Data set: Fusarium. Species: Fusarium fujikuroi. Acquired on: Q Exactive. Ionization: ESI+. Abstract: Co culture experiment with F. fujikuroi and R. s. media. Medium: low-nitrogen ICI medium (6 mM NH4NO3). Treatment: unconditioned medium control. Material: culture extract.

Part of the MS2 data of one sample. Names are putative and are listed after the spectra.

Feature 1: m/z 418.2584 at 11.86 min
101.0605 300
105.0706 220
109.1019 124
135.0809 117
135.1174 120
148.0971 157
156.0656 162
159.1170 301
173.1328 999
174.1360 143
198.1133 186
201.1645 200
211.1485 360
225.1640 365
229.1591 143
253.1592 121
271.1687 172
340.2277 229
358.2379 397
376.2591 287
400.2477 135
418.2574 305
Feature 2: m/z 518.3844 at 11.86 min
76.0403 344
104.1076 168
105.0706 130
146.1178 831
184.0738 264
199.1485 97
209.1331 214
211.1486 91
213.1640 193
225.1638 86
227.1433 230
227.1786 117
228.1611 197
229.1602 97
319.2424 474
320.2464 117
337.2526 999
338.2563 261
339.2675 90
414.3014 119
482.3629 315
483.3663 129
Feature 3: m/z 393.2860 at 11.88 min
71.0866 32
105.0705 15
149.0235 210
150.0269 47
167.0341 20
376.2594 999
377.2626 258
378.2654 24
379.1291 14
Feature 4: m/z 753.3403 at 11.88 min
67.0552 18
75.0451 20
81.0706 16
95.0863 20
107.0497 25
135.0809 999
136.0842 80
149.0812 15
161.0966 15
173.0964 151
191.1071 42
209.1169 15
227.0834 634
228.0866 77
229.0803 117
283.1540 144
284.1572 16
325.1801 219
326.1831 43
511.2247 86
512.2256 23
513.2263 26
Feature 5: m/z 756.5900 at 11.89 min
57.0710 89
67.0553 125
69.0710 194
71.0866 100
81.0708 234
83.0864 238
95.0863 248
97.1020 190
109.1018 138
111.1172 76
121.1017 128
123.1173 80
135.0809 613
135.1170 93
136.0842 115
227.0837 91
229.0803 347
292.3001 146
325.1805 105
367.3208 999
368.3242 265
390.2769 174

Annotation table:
1 (418.2584): Composition C24H36NO5+; not identified further.
2 (518.3844): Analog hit: Ile-CA | CCC(C)C(NC(=O)CCC(C)C1CCC2C3C(O)CC4CC(O)CCC4(C)C3CC(O)C12C)C(=O)O | [M+H-H2O]+ | delta +14.0157 | +CH2. (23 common, 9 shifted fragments) Ion formula C31H52NO5+. Reads as one more CH2 (methylated form or homolog). The scaffold is a hypothesis.
3 (393.2860): Best ion formula, uncertain: C21H37N4O3+.
Chance of each structure for C21H33N3O3 [M+NH4]+: CC(C)(C)C(=O)Nc1cc(NC(=O)C(C)(C)C)cc(NC(=O)C(C)(C)C)c1 25%; none of these 75%
4 (753.3403): Unassigned.
5 (756.5900): Main product ions: 367.3208 C23H43O3+, 135.0809 C9H11O+. Likely formula C43H82NO7P ([M+H]+, ion C43H83NO7P+). Likely class: Glycerophospholipids.
